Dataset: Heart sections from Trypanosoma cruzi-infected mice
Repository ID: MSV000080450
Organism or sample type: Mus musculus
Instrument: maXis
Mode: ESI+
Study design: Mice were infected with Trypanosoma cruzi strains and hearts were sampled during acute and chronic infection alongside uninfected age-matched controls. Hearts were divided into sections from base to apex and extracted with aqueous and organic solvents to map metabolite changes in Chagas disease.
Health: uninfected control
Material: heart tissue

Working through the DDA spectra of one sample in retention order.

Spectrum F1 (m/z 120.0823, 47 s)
[77.040,4.5] [C6H5+ loss of C2H5N] [91.055,22.2] [C7H7+ loss of CH3N] [93.072,8.3] [95.053,14.1] [96.997,4.3] [103.056,100.0] [C8H7+ loss of NH3] [105.047,18.0] [118.062,5.9] [120.082,40.9] [precursor]
What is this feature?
Composition C8H10N+; not identified further.

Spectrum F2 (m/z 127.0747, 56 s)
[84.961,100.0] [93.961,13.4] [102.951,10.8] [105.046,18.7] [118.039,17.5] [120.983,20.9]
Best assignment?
No annotation.

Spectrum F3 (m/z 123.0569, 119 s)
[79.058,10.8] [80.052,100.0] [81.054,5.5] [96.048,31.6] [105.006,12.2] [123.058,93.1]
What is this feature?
Unassigned.

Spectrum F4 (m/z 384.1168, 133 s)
[84.049,11.4] [84.083,44.9] [88.043,9.6] [119.037,16.5] [125.001,12.1] [129.105,14.9] [135.066,10.5] [136.064,78.4] [148.066,32.8] [162.079,100.0] [184.080,10.6] [188.059,39.1] [189.061,12.4] [192.054,71.5] [206.072,12.1] [C13H8N3+ loss of CH10N2O8] [234.065,16.1] [252.074,67.9] [C9H10N5O4+ loss of C5H8O4] [253.075,16.7]
Which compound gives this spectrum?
C14H17N5O8, [M+H]+: S-N6-succinyladenosine or an isomer (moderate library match). N(c1ncnc2c1ncn2C1OC(CO)C(O)C1O)C(CC(=O)O)C(=O)O. Class: Nucleosides, nucleotides, and analogues > Purine nucleosides.

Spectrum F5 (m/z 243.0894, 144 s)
[81.072,11.0] [91.056,10.4] [103.055,24.4] [C8H7+ loss of C4H4N4O2] [116.052,12.0] [130.067,33.2] [145.079,34.9] [157.063,9.8] [168.056,9.5] [170.073,55.4] [171.077,8.1] [172.089,67.5] [C10H10N3+ loss of C2HNO2] [173.095,9.5] [198.068,41.3] [C11H8N3O+ loss of CH3NO] [199.073,9.9] [200.087,12.1] [216.078,59.0] [C11H10N3O2+ loss of HCN] [217.083,7.5] [243.089,100.0] [precursor]
What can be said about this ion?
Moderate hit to lumichrome, Cc1cc2nc3[nH]c(=O)[nH]c(=O)c3nc2cc1C; C12H10N4O2 as [M+H]+. The formula is firmer than the structure. (Organoheterocyclic compounds / Pteridines and derivatives)

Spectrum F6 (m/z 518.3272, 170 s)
[81.073,8.3] [86.098,73.8] [C5H12N+] [87.045,8.2] [C4H7O2+] [91.054,7.4] [C7H7+] [93.074,9.7] [95.053,5.1] [98.986,11.9] [104.108,51.1] [C5H14NO+] [107.087,5.2] [C8H11+] [109.068,8.8] [119.087,5.9] [C9H11+] [123.082,12.2] [125.001,58.4] [135.080,7.3] [C9H11O+] [184.075,100.0] [C12H10NO+] [185.081,8.7] [187.112,5.2] [C13H15O+] [518.325,7.8] [precursor]
What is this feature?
lysophosphatidylcholine; LPC 18:3; C26H48NO7P; [M+H]+. Double-bond position and branching are not determined.

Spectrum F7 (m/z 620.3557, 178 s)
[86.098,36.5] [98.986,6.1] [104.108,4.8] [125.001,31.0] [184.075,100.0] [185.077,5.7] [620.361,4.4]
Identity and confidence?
No confident match or formula.

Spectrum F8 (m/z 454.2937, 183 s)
[81.071,13.4] [C6H9+] [85.030,10.7] [C4H5O2+] [87.109,6.4] [95.088,12.2] [98.985,29.1] [H4O4P+] [109.106,7.6] [123.081,6.6] [C8H11O+] [137.134,5.6] [C10H17+] [149.137,6.9] [155.015,6.3] [184.075,10.7] [233.965,6.0] [282.279,26.0] [C18H36NO+ loss of C3H9O6P] [311.262,9.2] [313.276,100.0] [C19H37O3+ loss of C2H8NO4P] [314.278,7.6] [436.286,7.1] [C21H43NO6P+ loss of H2O] [454.293,20.3] [precursor]
Annotation?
Composition C21H45NO7P+; not identified further. Likely class: Glycerophospholipids.

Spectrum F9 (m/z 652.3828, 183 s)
[86.098,29.3] [C5H12N+] [125.001,24.4] [184.075,100.0] [185.078,6.5]
What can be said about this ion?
Ion formula probably C31H59NO11P+.

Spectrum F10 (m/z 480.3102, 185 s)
[79.056,9.1] [81.071,17.8] [C6H9+] [83.088,20.6] [86.098,96.7] [C5H12N+] [93.072,9.2] [95.087,16.5] [C7H11+] [98.986,37.9] [104.109,65.5] [105.112,7.1] [125.002,100.0] [135.122,6.8] [181.027,18.3] [184.075,79.5] [240.101,12.5] [308.298,14.9] [C20H38NO+ loss of C3H9O6P] [337.273,10.5] [C21H37O3+ loss of C2H10NO4P] [339.292,84.0] [C21H39O3+ loss of C2H8NO4P] [340.296,15.6]
Best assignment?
Composition C23H47NO7P+; not identified further. Likely class: Glycerophospholipids.

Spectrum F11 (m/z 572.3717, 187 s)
[86.098,47.1] [98.986,5.9] [H4O4P+] [104.109,21.6] [125.001,44.6] [184.075,100.0] [C12H10NO+] [185.079,6.9] [570.355,5.8] [572.371,7.4] [precursor]
Which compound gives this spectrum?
Lipid LPC 22:4 (C30H54NO7P, [M+H]+); chains and positions are not fixed.

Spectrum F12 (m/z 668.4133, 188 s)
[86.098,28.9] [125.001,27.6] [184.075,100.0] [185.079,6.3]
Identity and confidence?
No confident match or formula.

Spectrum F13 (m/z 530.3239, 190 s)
[79.055,64.5] [C6H7+] [81.073,41.1] [91.056,86.3] [93.071,41.9] [C7H9+] [95.088,57.4] [105.046,30.2] [105.071,45.8] [C8H9+] [107.087,31.0] [C8H11+] [119.087,28.9] [C9H11+] [125.001,17.0] [131.089,17.4] [133.104,20.0] [184.074,21.0] [386.279,48.0] [C21H41NO3P+ loss of C6H8O4] [387.290,100.0] [C25H39O3+ loss of C2H10NO4P] [388.292,18.0] [389.308,95.6] [C25H41O3+ loss of C2H8NO4P] [390.306,19.8]
Best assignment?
Composition C27H49NO7P+; not identified further. Likely class: Glycerophospholipids.

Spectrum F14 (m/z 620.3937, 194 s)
[86.098,29.6] [125.001,24.9] [184.075,100.0] [C12H10NO+] [185.078,4.1]
Best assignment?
Composition C31H59NO9P+; not identified further. Likely class: Glycerophospholipids.

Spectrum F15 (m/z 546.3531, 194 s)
[79.057,4.9] [85.029,7.0] [C4H5O2+] [86.098,81.2] [C5H12N+] [87.102,5.9] [98.986,8.1] [104.109,91.5] [C5H14NO+] [125.001,31.9] [143.013,4.3] [146.984,16.7] [C4H4O4P+] [184.075,100.0] [341.305,9.2] [C21H41O3+] [487.281,47.7] [C23H45NaO7P+ loss of C3H9N] [488.280,13.8] [C22H44NNaO7P+ loss of C4H10] [546.351,11.7] [precursor]
Annotation?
Composition C26H54NNaO7P+; not identified further. Likely class: Glycerophospholipids.

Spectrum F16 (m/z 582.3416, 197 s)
[81.071,6.0] [C6H9+] [85.103,4.4] [86.098,31.6] [C5H12N+] [95.088,4.7] [98.986,4.7] [101.025,18.3] [C4H5O3+] [125.002,31.9] [175.063,8.7] [184.075,100.0] [185.081,5.4] [310.309,5.1] [C20H40NO+] [341.307,9.2] [C21H41O3+] [441.322,28.0] [C25H45O6+ loss of C2H8NO4P] [442.328,6.8] [580.358,6.4] [582.343,8.9] [precursor]
Best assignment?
Composition C27H53NO10P+; not identified further. Likely class: Glycerophospholipids.

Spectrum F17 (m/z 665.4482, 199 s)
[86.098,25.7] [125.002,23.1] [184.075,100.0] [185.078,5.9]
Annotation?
Composition C33H66N2O9P+; not identified further. Likely class: Glycerophospholipids.

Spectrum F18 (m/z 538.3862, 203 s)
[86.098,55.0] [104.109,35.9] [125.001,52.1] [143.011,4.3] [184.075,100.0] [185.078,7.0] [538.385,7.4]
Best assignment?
LPC 19:0, C27H56NO7P, [M+H]+ (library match). Compound class: lysophosphatidylcholine.

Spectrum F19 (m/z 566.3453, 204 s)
[81.072,12.8] [C6H9+] [83.087,9.5] [C6H11+] [85.030,86.6] [C4H5O2+] [86.098,46.6] [C5H12N+] [87.101,6.2] [95.087,11.1] [C7H11+] [98.985,14.9] [H4O4P+] [104.109,9.1] [109.101,10.4] [C8H13+] [125.001,41.4] [155.011,5.6] [159.071,5.8] [184.074,100.0] [310.314,25.0] [C20H40NO+] [341.309,9.2] [425.326,91.8] [C25H45O5+ loss of C2H8NO4P] [426.332,29.8] [566.342,12.8] [precursor]
Identity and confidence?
Composition C27H53NO9P+; not identified further. Likely class: Glycerophospholipids.

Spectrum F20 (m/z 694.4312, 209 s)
[81.036,11.1] [86.098,29.2] [C5H12N+] [98.985,4.2] [H4O4P+] [125.001,27.4] [184.075,100.0] [185.079,8.2] [503.373,6.6]
Annotation?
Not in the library, but it fragments like PC 28:3;O3 offset by -26.0157 = -C2H2. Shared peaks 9, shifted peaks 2. That gives C34H64NO11P ([M+H]+). The scaffold is a hypothesis.

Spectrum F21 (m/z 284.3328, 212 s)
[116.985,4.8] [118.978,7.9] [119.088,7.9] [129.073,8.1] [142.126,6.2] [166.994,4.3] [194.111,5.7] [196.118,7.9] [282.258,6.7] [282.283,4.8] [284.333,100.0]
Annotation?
No confident match or formula.

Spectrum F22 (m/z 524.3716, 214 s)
[79.057,4.3] [86.098,80.9] [98.986,12.5] [104.109,41.3] [C5H14NO+] [125.001,63.5] [184.075,100.0] [185.077,7.8] [341.305,5.2] [C21H41O3+ loss of C5H14NO4P] [385.274,5.4] [C18H42O6P+ loss of C8H13NO] [524.370,20.4] [precursor]
Annotation?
Composition C26H55NO7P+; not identified further. Likely class: Glycerophospholipids.

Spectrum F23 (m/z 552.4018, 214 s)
[86.098,58.7] [C5H12N+] [98.986,6.1] [104.108,39.7] [C5H14NO+] [125.002,45.1] [184.075,100.0] [185.080,4.2] [552.402,24.6] [precursor]
Identity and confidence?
Level 3: LPC 20:0 | C28H58NO7P | [M+H]+.

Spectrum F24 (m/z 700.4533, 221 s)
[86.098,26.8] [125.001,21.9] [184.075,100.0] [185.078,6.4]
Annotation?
Composition C35H68NNaO9P+; not identified further. Likely class: Glycerophospholipids. This ion alone may not settle the call.

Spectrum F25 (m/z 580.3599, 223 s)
[86.098,54.1] [C5H12N+] [89.063,4.9] [104.109,8.4] [C5H14NO+] [125.001,41.6] [184.074,100.0] [185.076,5.0] [439.347,5.6] [580.359,6.7] [precursor]
Identity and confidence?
Composition C28H55NO9P+; not identified further. Likely class: Glycerophospholipids.

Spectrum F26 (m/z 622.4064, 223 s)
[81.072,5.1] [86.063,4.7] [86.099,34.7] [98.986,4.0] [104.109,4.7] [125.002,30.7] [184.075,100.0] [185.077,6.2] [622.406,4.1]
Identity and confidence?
Ion C31H61NO9P+, likely [M]+ of C31H61NO9P; structure open. Likely class: Glycerophospholipids.

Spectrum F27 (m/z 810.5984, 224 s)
[86.098,19.5] [C5H12N+] [125.001,16.4] [184.075,100.0] [185.079,6.0]
What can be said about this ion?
Level 3: PC 38:4 | C46H84NO8P | [M+H]+.

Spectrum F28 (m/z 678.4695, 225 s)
[86.098,36.6] [C5H12N+] [125.001,28.3] [184.075,100.0] [185.078,8.7]
Identity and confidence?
Composition C35H69NO9P+; not identified further. Likely class: Glycerophospholipids.

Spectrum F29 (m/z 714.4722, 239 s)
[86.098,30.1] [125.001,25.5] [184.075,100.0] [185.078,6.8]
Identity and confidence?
Composition C38H69NO9P+; not identified further. Likely class: Glycerophospholipids.
